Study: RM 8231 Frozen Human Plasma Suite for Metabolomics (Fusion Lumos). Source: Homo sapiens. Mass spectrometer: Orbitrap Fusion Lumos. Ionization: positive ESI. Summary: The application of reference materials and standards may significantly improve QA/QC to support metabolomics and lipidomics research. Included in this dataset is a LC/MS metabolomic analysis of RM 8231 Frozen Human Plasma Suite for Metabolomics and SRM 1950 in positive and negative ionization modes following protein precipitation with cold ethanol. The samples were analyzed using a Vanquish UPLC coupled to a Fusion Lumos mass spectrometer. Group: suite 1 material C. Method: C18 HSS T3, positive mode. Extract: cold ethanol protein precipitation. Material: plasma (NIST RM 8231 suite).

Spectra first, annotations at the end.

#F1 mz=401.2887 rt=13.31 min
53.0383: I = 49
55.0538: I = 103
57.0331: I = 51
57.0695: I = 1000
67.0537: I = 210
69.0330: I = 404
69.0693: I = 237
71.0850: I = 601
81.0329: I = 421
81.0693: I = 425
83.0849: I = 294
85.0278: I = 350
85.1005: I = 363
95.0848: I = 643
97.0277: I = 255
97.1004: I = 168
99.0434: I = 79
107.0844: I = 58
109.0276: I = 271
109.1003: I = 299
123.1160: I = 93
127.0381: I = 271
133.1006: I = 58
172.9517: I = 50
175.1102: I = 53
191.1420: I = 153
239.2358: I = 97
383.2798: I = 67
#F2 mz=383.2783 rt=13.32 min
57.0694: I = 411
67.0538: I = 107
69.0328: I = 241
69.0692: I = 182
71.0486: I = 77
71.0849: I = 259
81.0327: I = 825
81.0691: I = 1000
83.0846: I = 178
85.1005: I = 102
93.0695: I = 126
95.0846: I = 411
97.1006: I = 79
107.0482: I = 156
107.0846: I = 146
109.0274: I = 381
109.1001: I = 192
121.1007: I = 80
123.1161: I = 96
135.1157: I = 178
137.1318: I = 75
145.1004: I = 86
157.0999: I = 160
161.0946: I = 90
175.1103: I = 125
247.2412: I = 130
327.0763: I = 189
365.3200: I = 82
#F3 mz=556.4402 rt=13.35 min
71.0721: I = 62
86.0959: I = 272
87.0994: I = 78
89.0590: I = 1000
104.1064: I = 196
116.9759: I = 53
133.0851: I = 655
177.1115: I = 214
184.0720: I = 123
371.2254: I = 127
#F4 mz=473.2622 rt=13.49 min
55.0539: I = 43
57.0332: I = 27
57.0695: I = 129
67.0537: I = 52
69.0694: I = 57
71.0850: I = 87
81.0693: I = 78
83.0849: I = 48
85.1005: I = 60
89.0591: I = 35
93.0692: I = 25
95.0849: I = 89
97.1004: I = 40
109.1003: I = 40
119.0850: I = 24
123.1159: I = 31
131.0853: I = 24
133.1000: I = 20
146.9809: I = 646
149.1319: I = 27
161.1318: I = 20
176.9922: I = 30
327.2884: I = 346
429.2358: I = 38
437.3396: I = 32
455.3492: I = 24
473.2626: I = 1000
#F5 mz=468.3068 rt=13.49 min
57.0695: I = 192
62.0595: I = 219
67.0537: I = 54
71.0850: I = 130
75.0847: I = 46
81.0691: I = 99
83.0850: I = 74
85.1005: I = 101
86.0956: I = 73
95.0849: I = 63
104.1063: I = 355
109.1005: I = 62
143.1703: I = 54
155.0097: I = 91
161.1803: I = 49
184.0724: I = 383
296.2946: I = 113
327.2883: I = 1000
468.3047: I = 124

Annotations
F1 (401.2887): Level 3: related to the [M+H]+ ion of Ascorbyl palmitate, CCCCCCCCCCCCCCCC(=O)OCC(O)C1OC(=O)C(O)=C1O, with +H2 -O (-13.9793 Da). So [M+H]+ of C22H40O6. Likely change: a carbonyl reduced to CH2. Treat the relationship as a lead only.
Peak assignments: 53.0383: C4H5+; 55.0538: C4H7+; 57.0331: C3H5O+; 57.0695: C4H9+; 67.0537: C5H7+; 69.0330: C4H5O+; 69.0693: C5H9+; 71.0850: C5H11+; 81.0329: C5H5O+; 81.0693: C6H9+; 83.0849: C6H11+; 85.0278: C4H5O2+; 85.1005: C6H13+; 95.0848: C7H11+; 97.0277: C5H5O2+; 97.1004: C7H13+; 99.0434: C5H7O2+; 109.1003: C8H13+; 123.1160: C9H15+; 127.0381: C6H7O3+; 239.2358: C16H31O+
F2 (383.2783): Best ion formula, uncertain: C22H39O5+.
Peak assignments: 57.0694: C4H9+; 67.0538: C5H7+; 69.0328: C4H5O+; 69.0692: C5H9+; 71.0486: C4H7O+; 71.0849: C5H11+; 81.0327: C5H5O+; 81.0691: C6H9+; 83.0846: C6H11+; 85.1005: C6H13+; 93.0695: C7H9+; 95.0846: C7H11+; 97.1006: C7H13+; 107.0482: C7H7O+; 107.0846: C8H11+; 109.0274: C6H5O2+; 109.1001: C8H13+; 121.1007: C9H13+; 123.1161: C9H15+; 135.1157: C10H15+; 137.1318: C10H17+; 145.1004: C11H13+; 157.0999: C12H13+; 161.0946: C11H13O+; 175.1103: C12H15O+; 247.2412: C18H31+
F3 (556.4402): Composition C28H62NO9+; not identified further.
Peak assignments: 89.0590: C4H9O2+; 133.0851: C6H13O3+; 177.1115: C8H17O4+; 184.0720: C9H12O4+•; 371.2254: C16H35O9+
F4 (473.2622): Composition C22H43NaO7P+; not identified further. Another ion of the same compound would help confirm this.
Peak assignments: 55.0539: C4H7+; 57.0332: C3H5O+; 57.0695: C4H9+; 67.0537: C5H7+; 69.0694: C5H9+; 71.0850: C5H11+; 81.0693: C6H9+; 83.0849: C6H11+; 85.1005: C6H13+; 89.0591: C4H9O2+; 95.0849: C7H11+; 97.1004: C7H13+; 109.1003: C8H13+; 123.1159: C9H15+; 146.9809: C2H5NaO4P+; 149.1319: C11H17+; 473.2626: C22H43NaO7P+ (precursor)
F5 (468.3068): Composition C22H47NO7P+; not identified further. Likely class: Glycerophospholipids.
Peak assignments: 57.0695: C4H9+; 62.0595: C2H8NO+; 67.0537: C5H7+; 71.0850: C5H11+; 81.0691: C6H9+; 83.0850: C6H11+; 85.1005: C6H13+; 86.0956: C5H12N+; 95.0849: C7H11+; 104.1063: C5H14NO+; 109.1005: C8H13+; 155.0097: C3H8O5P+; 184.0724: C5H15NO4P+; 327.2883: C20H39O3+; 468.3047: C22H47NO7P+ (precursor)
